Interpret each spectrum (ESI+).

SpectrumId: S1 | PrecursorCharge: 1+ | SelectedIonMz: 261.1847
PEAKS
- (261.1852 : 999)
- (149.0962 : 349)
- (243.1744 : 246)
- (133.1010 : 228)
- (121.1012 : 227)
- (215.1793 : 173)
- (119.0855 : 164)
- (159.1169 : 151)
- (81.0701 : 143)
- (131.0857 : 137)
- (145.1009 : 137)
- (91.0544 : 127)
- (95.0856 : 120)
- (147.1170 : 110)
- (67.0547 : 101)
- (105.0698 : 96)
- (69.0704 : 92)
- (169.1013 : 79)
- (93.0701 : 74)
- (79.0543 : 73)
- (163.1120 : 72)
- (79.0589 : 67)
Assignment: The ion is C17H25O2+. Estimated probability 1.00. RT 4.7 min.
Peak assignments: 67.0547 C5H7+; 69.0704 C5H9+; 79.0543 C6H7+; 81.0701 C6H9+; 91.0544 C7H7+; 93.0701 C7H9+; 95.0856 C7H11+; 105.0698 C8H9+; 119.0855 C9H11+; 121.1012 C9H13+; 131.0857 C10H11+; 133.1010 C10H13+; 145.1009 C11H13+; 147.1170 C11H15+; 149.0962 C10H13O+; 159.1169 C12H15+; 163.1120 C11H15O+ (loss of C6H10O); 215.1793 C16H23+ (loss of CH2O2); 243.1744 C17H23O+ (loss of H2O); 261.1852 C17H25O2+ (precursor)

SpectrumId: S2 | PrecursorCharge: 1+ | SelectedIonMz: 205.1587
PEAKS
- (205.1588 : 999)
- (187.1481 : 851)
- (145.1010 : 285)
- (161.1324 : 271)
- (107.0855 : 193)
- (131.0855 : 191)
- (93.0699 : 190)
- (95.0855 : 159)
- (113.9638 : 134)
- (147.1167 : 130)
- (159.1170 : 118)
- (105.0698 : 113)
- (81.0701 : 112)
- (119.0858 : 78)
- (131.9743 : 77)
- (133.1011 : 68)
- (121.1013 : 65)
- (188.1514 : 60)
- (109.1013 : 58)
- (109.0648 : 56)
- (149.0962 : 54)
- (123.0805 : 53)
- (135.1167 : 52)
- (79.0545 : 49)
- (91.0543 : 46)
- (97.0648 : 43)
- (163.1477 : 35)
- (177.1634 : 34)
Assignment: The ion is C14H21O+. Estimated probability 1.00. RT 5.1 min.
Peak assignments: 79.0545 C6H7+; 81.0701 C6H9+; 91.0543 C7H7+; 93.0699 C7H9+; 95.0855 C7H11+; 97.0648 C6H9O+; 105.0698 C8H9+; 107.0855 C8H11+ (loss of C6H10O); 109.0648 C7H9O+ (loss of C7H12); 109.1013 C8H13+ (loss of C6H8O); 119.0858 C9H11+ (loss of C5H10O); 121.1013 C9H13+ (loss of C5H8O); 123.0805 C8H11O+ (loss of C6H10); 131.0855 C10H11+ (loss of C4H10O); 133.1011 C10H13+ (loss of C4H8O); 135.1167 C10H15+ (loss of C4H6O); 145.1010 C11H13+ (loss of C3H8O); 147.1167 C11H15+ (loss of C3H6O); 149.0962 C10H13O+ (loss of C4H8); 159.1170 C12H15+ (loss of C2H6O); 161.1324 C12H17+ (loss of C2H4O); 163.1477 C12H19+ (loss of C2H2O); 177.1634 C13H21+ (loss of CO); 187.1481 C14H19+ (loss of H2O); 205.1588 C14H21O+ (precursor)

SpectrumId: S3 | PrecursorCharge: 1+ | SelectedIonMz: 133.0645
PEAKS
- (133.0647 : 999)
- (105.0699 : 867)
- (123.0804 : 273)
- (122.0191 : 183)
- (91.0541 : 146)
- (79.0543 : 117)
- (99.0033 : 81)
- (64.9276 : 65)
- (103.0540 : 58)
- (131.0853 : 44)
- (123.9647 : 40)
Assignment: The ion is C9H9O+. Estimated probability 1.00. RT 4.8 min.
Peak assignments: 79.0543 C6H7+ (loss of C3H2O); 91.0541 C7H7+ (loss of C2H2O); 103.0540 C8H7+ (loss of CH2O); 105.0699 C8H9+ (loss of CO); 133.0647 C9H9O+ (precursor)

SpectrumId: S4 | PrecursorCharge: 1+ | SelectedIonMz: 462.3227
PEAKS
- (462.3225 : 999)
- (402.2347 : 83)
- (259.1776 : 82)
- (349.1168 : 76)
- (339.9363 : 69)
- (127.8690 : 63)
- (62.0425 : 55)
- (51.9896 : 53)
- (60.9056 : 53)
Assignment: No confident match or formula. RT 4.9 min.

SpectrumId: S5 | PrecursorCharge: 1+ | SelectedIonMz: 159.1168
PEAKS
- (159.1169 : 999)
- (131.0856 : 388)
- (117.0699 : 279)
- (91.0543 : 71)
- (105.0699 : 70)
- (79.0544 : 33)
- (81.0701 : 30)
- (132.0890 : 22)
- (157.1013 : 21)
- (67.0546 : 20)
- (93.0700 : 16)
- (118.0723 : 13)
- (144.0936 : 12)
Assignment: The ion is C12H15+. Estimated probability 1.00. RT 4.5 min.
Peak assignments: 67.0546 C5H7+ (loss of C7H8); 79.0544 C6H7+ (loss of C6H8); 81.0701 C6H9+ (loss of C6H6); 91.0543 C7H7+ (loss of C5H8); 93.0700 C7H9+ (loss of C5H6); 105.0699 C8H9+ (loss of C4H6); 117.0699 C9H9+ (loss of C3H6); 131.0856 C10H11+ (loss of C2H4); 159.1169 C12H15+ (precursor)

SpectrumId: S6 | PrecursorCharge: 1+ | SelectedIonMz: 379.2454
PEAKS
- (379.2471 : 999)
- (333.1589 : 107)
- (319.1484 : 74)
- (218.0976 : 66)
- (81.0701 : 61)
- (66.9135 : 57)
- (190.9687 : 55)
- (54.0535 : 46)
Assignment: Unassigned. RT 5.1 min.

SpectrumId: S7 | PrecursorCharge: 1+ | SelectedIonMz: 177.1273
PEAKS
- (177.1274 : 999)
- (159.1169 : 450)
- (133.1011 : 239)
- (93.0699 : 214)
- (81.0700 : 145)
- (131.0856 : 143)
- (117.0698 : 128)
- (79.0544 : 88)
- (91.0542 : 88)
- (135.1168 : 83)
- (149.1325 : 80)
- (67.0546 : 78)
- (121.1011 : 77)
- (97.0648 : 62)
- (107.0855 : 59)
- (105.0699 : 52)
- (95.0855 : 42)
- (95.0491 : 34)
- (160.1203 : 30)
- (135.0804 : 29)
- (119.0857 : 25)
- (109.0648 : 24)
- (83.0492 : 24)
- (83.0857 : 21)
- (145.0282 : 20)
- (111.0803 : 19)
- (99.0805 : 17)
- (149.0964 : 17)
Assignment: The ion is C12H17O+. Estimated probability 1.00. RT 4.5 min.
Peak assignments: 67.0546 C5H7+; 79.0544 C6H7+ (loss of C6H10O); 81.0700 C6H9+ (loss of C6H8O); 83.0492 C5H7O+ (loss of C7H10); 83.0857 C6H11+ (loss of C6H6O); 91.0542 C7H7+ (loss of C5H10O); 93.0699 C7H9+ (loss of C5H8O); 95.0491 C6H7O+ (loss of C6H10); 95.0855 C7H11+ (loss of C5H6O); 97.0648 C6H9O+ (loss of C6H8); 105.0699 C8H9+ (loss of C4H8O); 107.0855 C8H11+ (loss of C4H6O); 109.0648 C7H9O+ (loss of C5H8); 111.0803 C7H11O+ (loss of C5H6); 117.0698 C9H9+ (loss of C3H8O); 119.0857 C9H11+ (loss of C3H6O); 121.1011 C9H13+ (loss of C3H4O); 131.0856 C10H11+ (loss of C2H6O); 133.1011 C10H13+ (loss of C2H4O); 135.0804 C9H11O+ (loss of C3H6); 135.1168 C10H15+ (loss of C2H2O); 149.1325 C11H17+ (loss of CO); 159.1169 C12H15+ (loss of H2O); 177.1274 C12H17O+ (precursor)

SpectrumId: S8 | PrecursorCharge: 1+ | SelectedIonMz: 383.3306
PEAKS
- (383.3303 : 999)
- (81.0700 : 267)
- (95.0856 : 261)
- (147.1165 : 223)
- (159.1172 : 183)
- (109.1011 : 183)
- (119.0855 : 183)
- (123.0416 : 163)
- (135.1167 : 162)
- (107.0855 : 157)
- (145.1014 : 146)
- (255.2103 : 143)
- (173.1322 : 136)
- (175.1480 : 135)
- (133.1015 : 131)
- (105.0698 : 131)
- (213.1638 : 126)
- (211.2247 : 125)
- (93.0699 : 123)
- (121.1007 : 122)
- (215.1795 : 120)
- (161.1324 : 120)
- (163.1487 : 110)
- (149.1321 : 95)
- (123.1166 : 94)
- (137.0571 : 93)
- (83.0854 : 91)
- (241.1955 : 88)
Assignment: The ion is C27H43O+. Class: Steroids and steroid derivatives. Estimated probability 1.00. RT 5.2 min.
Peak assignments: 81.0700 C6H9+; 83.0854 C6H11+; 93.0699 C7H9+; 95.0856 C7H11+; 105.0698 C8H9+; 107.0855 C8H11+; 109.1011 C8H13+; 119.0855 C9H11+; 121.1007 C9H13+; 123.1166 C9H15+; 133.1015 C10H13+; 135.1167 C10H15+; 145.1014 C11H13+; 147.1165 C11H15+; 149.1321 C11H17+; 159.1172 C12H15+; 161.1324 C12H17+; 163.1487 C12H19+; 173.1322 C13H17+; 175.1480 C13H19+; 213.1638 C16H21+; 215.1795 C16H23+; 241.1955 C18H25+; 255.2103 C19H27+; 383.3303 C27H43O+ (precursor)

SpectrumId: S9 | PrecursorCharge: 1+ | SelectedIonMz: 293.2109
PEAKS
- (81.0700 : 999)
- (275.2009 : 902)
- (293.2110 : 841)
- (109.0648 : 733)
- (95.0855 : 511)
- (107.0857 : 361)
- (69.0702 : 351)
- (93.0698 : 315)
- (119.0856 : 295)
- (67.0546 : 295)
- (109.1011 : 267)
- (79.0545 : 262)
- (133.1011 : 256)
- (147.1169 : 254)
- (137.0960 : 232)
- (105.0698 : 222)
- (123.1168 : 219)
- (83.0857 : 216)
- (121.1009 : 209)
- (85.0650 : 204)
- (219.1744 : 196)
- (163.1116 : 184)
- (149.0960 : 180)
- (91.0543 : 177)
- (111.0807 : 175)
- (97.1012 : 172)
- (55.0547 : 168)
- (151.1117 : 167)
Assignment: The ion is C18H29O3+. Class: Fatty Acyls. Estimated probability 1.00. RT 4.6 min.
Peak assignments: 55.0547 C4H7+; 67.0546 C5H7+; 69.0702 C5H9+; 79.0545 C6H7+; 81.0700 C6H9+; 83.0857 C6H11+; 85.0650 C5H9O+; 91.0543 C7H7+; 93.0698 C7H9+; 95.0855 C7H11+; 97.1012 C7H13+; 105.0698 C8H9+; 107.0857 C8H11+; 109.0648 C7H9O+; 109.1011 C8H13+; 111.0807 C7H11O+; 119.0856 C9H11+; 121.1009 C9H13+; 123.1168 C9H15+; 133.1011 C10H13+; 137.0960 C9H13O+; 147.1169 C11H15+; 149.0960 C10H13O+; 151.1117 C10H15O+; 163.1116 C11H15O+; 219.1744 C15H23O+ (loss of C3H6O2); 275.2009 C18H27O2+ (loss of H2O); 293.2110 C18H29O3+ (precursor)

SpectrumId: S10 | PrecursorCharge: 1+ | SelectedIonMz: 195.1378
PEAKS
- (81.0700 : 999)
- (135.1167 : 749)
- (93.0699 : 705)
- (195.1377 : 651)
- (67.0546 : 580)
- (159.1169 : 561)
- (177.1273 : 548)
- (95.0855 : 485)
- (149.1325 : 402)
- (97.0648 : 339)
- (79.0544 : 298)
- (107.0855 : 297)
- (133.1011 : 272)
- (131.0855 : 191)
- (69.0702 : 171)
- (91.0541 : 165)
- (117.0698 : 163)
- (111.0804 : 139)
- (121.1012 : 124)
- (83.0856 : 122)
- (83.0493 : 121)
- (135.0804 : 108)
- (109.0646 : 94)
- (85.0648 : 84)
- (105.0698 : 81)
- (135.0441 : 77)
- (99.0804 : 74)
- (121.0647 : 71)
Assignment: The ion is C12H19O2+. Estimated probability 1.00. RT 4.5 min.
Peak assignments: 67.0546 C5H7+; 69.0702 C5H9+; 79.0544 C6H7+; 81.0700 C6H9+; 83.0493 C5H7O+; 83.0856 C6H11+; 85.0648 C5H9O+; 91.0541 C7H7+; 93.0699 C7H9+; 95.0855 C7H11+; 97.0648 C6H9O+ (loss of C6H10O); 99.0804 C6H11O+ (loss of C6H8O); 105.0698 C8H9+ (loss of C4H10O2); 107.0855 C8H11+ (loss of C4H8O2); 109.0646 C7H9O+ (loss of C5H10O); 111.0804 C7H11O+ (loss of C5H8O); 117.0698 C9H9+ (loss of C3H10O2); 121.0647 C8H9O+ (loss of C4H10O); 121.1012 C9H13+ (loss of C3H6O2); 131.0855 C10H11+ (loss of C2H8O2); 133.1011 C10H13+ (loss of C2H6O2); 135.0804 C9H11O+ (loss of C3H8O); 135.1167 C10H15+ (loss of C2H4O2); 149.1325 C11H17+ (loss of CH2O2); 159.1169 C12H15+ (loss of 2 H2O); 177.1273 C12H17O+ (loss of H2O); 195.1377 C12H19O2+ (precursor)

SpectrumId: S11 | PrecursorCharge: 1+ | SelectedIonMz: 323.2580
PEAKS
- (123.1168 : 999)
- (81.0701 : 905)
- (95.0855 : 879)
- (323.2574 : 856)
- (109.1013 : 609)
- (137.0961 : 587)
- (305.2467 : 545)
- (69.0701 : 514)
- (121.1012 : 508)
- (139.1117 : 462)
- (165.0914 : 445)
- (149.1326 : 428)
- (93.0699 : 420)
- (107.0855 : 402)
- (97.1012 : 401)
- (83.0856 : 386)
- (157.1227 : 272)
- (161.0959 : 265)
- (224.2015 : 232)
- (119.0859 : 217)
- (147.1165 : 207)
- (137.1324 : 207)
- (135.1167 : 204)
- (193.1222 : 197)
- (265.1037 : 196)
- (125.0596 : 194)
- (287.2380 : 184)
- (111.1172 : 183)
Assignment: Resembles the [M+H-H2O]+ spectrum of FA 18:1;O2 (m/z 297.2424); the precursor differs by +C2H2. That gives C20H35O3+. Treat the relationship as a lead only. RT 4.6 min.
Peak assignments: 69.0701 C5H9+; 81.0701 C6H9+; 83.0856 C6H11+; 93.0699 C7H9+; 95.0855 C7H11+; 97.1012 C7H13+; 107.0855 C8H11+; 109.1013 C8H13+; 111.1172 C8H15+; 119.0859 C9H11+; 121.1012 C9H13+; 123.1168 C9H15+; 135.1167 C10H15+; 137.0961 C9H13O+; 137.1324 C10H17+; 139.1117 C9H15O+; 147.1165 C11H15+; 149.1326 C11H17+; 161.0959 C11H13O+; 305.2467 C20H33O2+ (loss of H2O); 323.2574 C20H35O3+ (precursor)

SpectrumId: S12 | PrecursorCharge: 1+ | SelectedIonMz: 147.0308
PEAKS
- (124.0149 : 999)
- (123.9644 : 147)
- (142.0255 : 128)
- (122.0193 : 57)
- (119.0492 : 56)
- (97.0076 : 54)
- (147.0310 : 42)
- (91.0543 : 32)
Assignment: Not annotated. RT 4.7 min.

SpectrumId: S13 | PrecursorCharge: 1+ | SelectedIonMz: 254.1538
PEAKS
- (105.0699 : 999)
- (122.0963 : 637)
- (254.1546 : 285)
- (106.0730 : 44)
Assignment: Ion C17H20NO+, likely [M+H]+ of C17H19NO; structure open. Class: Fatty Acyls. Estimated probability 1.00. RT 5.0 min.
Peak assignments: 105.0699 C8H9+; 122.0963 C8H12N+; 254.1546 C17H20NO+ (precursor)

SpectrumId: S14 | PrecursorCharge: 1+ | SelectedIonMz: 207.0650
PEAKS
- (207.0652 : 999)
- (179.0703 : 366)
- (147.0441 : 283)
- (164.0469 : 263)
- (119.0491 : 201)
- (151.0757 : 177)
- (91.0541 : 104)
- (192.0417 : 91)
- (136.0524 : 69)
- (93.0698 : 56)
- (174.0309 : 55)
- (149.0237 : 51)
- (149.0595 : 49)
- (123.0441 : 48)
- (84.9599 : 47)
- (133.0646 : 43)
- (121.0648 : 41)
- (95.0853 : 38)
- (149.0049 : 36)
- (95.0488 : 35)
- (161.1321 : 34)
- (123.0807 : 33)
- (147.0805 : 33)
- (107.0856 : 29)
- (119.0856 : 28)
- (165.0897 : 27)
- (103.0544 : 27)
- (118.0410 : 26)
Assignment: Ion C11H11O4+, likely [M+H]+ of C11H10O4; structure open. Estimated probability 0.94. RT 5.0 min.
Peak assignments: 91.0541 C7H7+; 93.0698 C7H9+; 95.0488 C6H7O+; 103.0544 C8H7+; 107.0856 C8H11+ (loss of C3O4); 119.0491 C8H7O+ (loss of C3H4O3); 119.0856 C9H11+ (loss of C2O4); 121.0648 C8H9O+ (loss of C3H2O3); 123.0441 C7H7O2+ (loss of C4H4O2); 123.0807 C8H11O+ (loss of C3O3); 133.0646 C9H9O+ (loss of C2H2O3); 136.0524 C8H8O2+•; 147.0441 C9H7O2+ (loss of C2H4O2); 149.0237 C8H5O3+ (loss of C3H6O); 149.0595 C9H9O2+ (loss of C2H2O2); 151.0757 C9H11O2+ (loss of C2O2); 164.0469 C9H8O3+•; 174.0309 C10H6O3+•; 179.0703 C10H11O3+ (loss of CO); 192.0417 C10H8O4+•; 207.0652 C11H11O4+ (precursor)

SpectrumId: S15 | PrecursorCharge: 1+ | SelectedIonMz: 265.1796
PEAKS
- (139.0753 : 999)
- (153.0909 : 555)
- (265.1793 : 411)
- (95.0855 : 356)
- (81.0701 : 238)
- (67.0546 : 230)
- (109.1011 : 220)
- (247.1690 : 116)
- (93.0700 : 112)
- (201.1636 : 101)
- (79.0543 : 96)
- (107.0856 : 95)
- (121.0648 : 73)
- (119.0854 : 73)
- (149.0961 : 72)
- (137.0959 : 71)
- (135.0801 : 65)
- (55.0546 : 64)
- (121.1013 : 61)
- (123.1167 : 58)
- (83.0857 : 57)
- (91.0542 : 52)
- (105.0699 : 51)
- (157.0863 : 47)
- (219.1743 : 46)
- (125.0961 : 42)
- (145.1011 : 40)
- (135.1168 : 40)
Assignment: The ion is C16H25O3+. Estimated probability 1.00. RT 4.6 min.
Peak assignments: 55.0546 C4H7+; 67.0546 C5H7+; 79.0543 C6H7+; 81.0701 C6H9+; 83.0857 C6H11+; 91.0542 C7H7+; 93.0700 C7H9+; 95.0855 C7H11+; 105.0699 C8H9+; 107.0856 C8H11+; 109.1011 C8H13+; 119.0854 C9H11+; 121.0648 C8H9O+; 121.1013 C9H13+; 123.1167 C9H15+; 125.0961 C8H13O+; 135.0801 C9H11O+; 137.0959 C9H13O+; 139.0753 C8H11O2+; 145.1011 C11H13+; 149.0961 C10H13O+; 153.0909 C9H13O2+; 157.0863 C8H13O3+; 201.1636 C15H21+ (loss of CH2O2 + H2O); 219.1743 C15H23O+ (loss of CH2O2); 247.1690 C16H23O2+ (loss of H2O); 265.1793 C16H25O3+ (precursor)

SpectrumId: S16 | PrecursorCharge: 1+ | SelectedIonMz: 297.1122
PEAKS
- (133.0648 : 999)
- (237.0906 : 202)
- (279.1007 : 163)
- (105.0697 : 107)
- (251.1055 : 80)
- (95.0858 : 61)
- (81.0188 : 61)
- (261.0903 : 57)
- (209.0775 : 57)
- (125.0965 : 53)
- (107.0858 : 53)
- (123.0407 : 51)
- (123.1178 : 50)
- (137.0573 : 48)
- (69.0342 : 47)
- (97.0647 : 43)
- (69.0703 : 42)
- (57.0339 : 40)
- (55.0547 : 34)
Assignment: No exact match. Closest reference: Enterolactone, O=C1OCC(Cc2cccc(O)c2)C1Cc1cccc(O)c1 ([M+H-H2O]+ 281.1172), shifted by +15.9949 (+O). Ion formula C18H17O4+. The link is tentative. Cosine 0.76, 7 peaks. RT 4.6 min.
Peak assignments: 105.0697 C8H9+; 133.0648 C9H9O+; 261.0903 C18H13O2+ (loss of 2 H2O); 279.1007 C18H15O3+ (loss of H2O)

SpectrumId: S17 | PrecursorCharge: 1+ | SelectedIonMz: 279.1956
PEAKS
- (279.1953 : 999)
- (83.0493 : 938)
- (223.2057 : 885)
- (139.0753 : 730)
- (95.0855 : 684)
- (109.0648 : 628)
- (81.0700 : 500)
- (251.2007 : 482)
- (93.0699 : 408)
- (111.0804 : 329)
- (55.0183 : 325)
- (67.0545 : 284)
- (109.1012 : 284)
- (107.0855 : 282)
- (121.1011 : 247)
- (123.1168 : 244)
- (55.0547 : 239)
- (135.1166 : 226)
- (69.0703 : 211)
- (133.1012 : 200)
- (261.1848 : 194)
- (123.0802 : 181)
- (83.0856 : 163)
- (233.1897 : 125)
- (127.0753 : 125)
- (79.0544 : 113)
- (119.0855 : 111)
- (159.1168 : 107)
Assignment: The ion is C17H27O3+. Estimated probability 0.99. RT 5.2 min.
Peak assignments: 55.0183 C3H3O+; 55.0547 C4H7+; 67.0545 C5H7+; 69.0703 C5H9+; 79.0544 C6H7+; 81.0700 C6H9+; 83.0493 C5H7O+; 83.0856 C6H11+; 93.0699 C7H9+; 95.0855 C7H11+; 107.0855 C8H11+; 109.0648 C7H9O+; 109.1012 C8H13+; 111.0804 C7H11O+; 119.0855 C9H11+; 121.1011 C9H13+; 123.0802 C8H11O+; 123.1168 C9H15+; 127.0753 C7H11O2+; 133.1012 C10H13+; 135.1166 C10H15+; 139.0753 C8H11O2+; 159.1168 C12H15+; 223.2057 C15H27O+ (loss of C2O2); 233.1897 C16H25O+ (loss of CH2O2); 251.2007 C16H27O2+ (loss of CO); 261.1848 C17H25O2+ (loss of H2O); 279.1953 C17H27O3+ (precursor)

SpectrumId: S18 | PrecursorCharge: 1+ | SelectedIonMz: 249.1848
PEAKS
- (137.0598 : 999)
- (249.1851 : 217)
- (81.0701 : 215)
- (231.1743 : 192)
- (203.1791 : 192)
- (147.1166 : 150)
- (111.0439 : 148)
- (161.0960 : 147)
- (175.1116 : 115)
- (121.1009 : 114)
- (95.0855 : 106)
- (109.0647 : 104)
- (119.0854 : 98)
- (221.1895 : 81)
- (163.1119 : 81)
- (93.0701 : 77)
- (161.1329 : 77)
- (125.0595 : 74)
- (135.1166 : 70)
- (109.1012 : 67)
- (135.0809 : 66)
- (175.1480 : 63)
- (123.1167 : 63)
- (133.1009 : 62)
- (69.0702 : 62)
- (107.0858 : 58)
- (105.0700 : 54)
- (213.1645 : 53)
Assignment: The ion is C16H25O2+. Estimated probability 0.99. RT 5.0 min.
Peak assignments: 69.0702 C5H9+; 81.0701 C6H9+; 93.0701 C7H9+; 95.0855 C7H11+; 105.0700 C8H9+; 107.0858 C8H11+; 109.0647 C7H9O+; 109.1012 C8H13+; 111.0439 C6H7O2+; 119.0854 C9H11+; 121.1009 C9H13+; 123.1167 C9H15+; 125.0595 C7H9O2+; 133.1009 C10H13+; 135.0809 C9H11O+; 135.1166 C10H15+; 137.0598 C8H9O2+; 147.1166 C11H15+; 161.0960 C11H13O+ (loss of C5H12O); 161.1329 C12H17+ (loss of C4H8O2); 163.1119 C11H15O+ (loss of C5H10O); 175.1116 C12H15O+ (loss of C4H10O); 175.1480 C13H19+ (loss of C3H6O2); 203.1791 C15H23+ (loss of CH2O2); 213.1645 C16H21+ (loss of 2 H2O); 221.1895 C15H25O+ (loss of CO); 231.1743 C16H23O+ (loss of H2O); 249.1851 C16H25O2+ (precursor)

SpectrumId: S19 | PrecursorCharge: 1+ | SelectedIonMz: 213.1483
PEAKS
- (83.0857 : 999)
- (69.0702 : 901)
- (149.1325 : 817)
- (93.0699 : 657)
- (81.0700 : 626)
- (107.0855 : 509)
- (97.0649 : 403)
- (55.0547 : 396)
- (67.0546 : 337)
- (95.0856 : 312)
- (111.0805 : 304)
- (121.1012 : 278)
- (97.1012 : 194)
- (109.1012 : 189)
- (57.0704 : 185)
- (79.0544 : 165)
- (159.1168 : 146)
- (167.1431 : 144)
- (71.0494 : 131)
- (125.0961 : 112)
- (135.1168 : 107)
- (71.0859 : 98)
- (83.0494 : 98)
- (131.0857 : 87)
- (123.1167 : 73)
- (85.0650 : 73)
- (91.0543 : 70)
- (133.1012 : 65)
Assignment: Level 2: Dodecanedioic acid | C12H22O4 | [M+H-H2O]+ | O=C(O)CCCCCCCCCCC(=O)O Chain isomers are possible. Compound class: Lipids and lipid-like molecules / Fatty Acyls. RT 4.5 min.
Peak assignments: 55.0547 C4H7+; 57.0704 C4H9+; 67.0546 C5H7+; 69.0702 C5H9+; 71.0494 C4H7O+; 71.0859 C5H11+; 79.0544 C6H7+; 81.0700 C6H9+; 83.0494 C5H7O+; 83.0857 C6H11+; 85.0650 C5H9O+; 91.0543 C7H7+; 93.0699 C7H9+; 95.0856 C7H11+; 97.0649 C6H9O+; 97.1012 C7H13+; 107.0855 C8H11+; 109.1012 C8H13+; 111.0805 C7H11O+; 121.1012 C9H13+ (loss of C3H8O3); 123.1167 C9H15+ (loss of C3H6O3); 125.0961 C8H13O+ (loss of C4H8O2); 131.0857 C10H11+ (loss of C2H10O3); 133.1012 C10H13+ (loss of C2H8O3); 135.1168 C10H15+ (loss of C2H6O3); 149.1325 C11H17+ (loss of CH2O2 + H2O); 159.1168 C12H15+ (loss of 3 H2O); 167.1431 C11H19O+ (loss of CH2O2)

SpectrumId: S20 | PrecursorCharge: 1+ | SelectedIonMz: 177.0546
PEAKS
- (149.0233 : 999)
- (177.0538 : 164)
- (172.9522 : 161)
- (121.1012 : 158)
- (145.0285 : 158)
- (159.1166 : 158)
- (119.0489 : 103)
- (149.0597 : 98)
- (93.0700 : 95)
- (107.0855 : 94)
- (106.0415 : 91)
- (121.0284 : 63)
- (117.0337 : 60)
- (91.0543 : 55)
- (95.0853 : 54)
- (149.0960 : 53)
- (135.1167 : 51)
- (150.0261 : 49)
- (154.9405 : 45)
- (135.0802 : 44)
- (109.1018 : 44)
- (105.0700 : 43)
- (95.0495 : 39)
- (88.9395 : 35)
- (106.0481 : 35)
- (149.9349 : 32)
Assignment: The ion is C10H9O3+. Estimated probability 0.96. RT 4.9 min.
Structure candidates for C10H10O4 [M+H-H2O]+, most likely first: Monoethyl phthalate, CCOC(=O)c1ccccc1C(=O)O: 0.18; other: 0.82
Peak assignments: 91.0543 C7H7+ (loss of C3H2O3); 93.0700 C7H9+ (loss of C3O3); 105.0700 C8H9+ (loss of C2O3); 117.0337 C8H5O+ (loss of C2H4O2); 119.0489 C8H7O+ (loss of C2H2O2); 121.0284 C7H5O2+ (loss of C3H4O); 145.0285 C9H5O2+ (loss of CH4O); 149.0233 C8H5O3+ (loss of C2H4); 149.0597 C9H9O2+ (loss of CO); 177.0538 C10H9O3+ (precursor)

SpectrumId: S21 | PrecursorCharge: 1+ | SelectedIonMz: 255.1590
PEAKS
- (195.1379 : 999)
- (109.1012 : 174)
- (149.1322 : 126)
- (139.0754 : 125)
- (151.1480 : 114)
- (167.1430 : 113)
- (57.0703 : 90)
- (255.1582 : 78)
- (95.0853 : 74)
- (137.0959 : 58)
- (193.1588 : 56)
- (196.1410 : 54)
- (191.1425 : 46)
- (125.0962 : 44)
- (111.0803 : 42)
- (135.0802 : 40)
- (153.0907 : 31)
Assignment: Ion C14H23O4+, likely [M+H]+ of C14H22O4; structure open. Estimated probability 0.90. RT 4.7 min.
Peak assignments: 57.0703 C4H9+; 95.0853 C7H11+; 109.1012 C8H13+; 111.0803 C7H11O+; 125.0962 C8H13O+; 135.0802 C9H11O+; 137.0959 C9H13O+; 139.0754 C8H11O2+; 149.1322 C11H17+; 151.1480 C11H19+; 167.1430 C11H19O+ (loss of C3H4O3); 191.1425 C13H19O+ (loss of CH2O2 + H2O); 193.1588 C13H21O+ (loss of CH2O3); 195.1379 C12H19O2+ (loss of C2H4O2); 255.1582 C14H23O4+ (precursor)

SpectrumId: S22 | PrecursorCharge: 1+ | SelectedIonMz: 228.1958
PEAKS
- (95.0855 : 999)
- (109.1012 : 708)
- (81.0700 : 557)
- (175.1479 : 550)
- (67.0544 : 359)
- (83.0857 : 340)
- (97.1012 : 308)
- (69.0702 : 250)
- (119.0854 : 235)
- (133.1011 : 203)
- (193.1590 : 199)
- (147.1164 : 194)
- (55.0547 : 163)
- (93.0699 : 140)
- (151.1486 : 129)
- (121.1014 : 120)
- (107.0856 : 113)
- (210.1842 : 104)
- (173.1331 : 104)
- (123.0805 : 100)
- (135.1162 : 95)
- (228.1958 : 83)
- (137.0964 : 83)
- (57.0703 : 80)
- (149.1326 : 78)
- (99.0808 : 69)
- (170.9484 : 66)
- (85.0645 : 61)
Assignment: The ion is C13H26NO2+. Class: Fatty Acyls. Estimated probability 1.00. RT 4.7 min.
Peak assignments: 55.0547 C4H7+; 57.0703 C4H9+; 67.0544 C5H7+; 69.0702 C5H9+; 81.0700 C6H9+; 83.0857 C6H11+; 85.0645 C5H9O+; 93.0699 C7H9+; 95.0855 C7H11+; 97.1012 C7H13+; 99.0808 C6H11O+; 107.0856 C8H11+; 109.1012 C8H13+; 119.0854 C9H11+; 121.1014 C9H13+; 123.0805 C8H11O+; 133.1011 C10H13+ (loss of C3H13NO2); 135.1162 C10H15+ (loss of C3H11NO2); 147.1164 C11H15+ (loss of C2H11NO2); 149.1326 C11H17+ (loss of C2H9NO2); 151.1486 C11H19+ (loss of C2H7NO2); 175.1479 C13H19+ (loss of 2 H2O + NH3); 193.1590 C13H21O+ (loss of H2O + NH3); 228.1958 C13H26NO2+ (precursor)

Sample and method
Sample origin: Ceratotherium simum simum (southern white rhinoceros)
Instrument: Q Exactive
Sex: female
Latitude and longitude as deposited: 32.88 N, 117.23 W
Setting: zoo
Health: healthy
Extract: methanol-water (1:1)
Method: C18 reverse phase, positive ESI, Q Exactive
Material: feces
Data set: SD Zoo - Rhino fecal samples 2019
Repository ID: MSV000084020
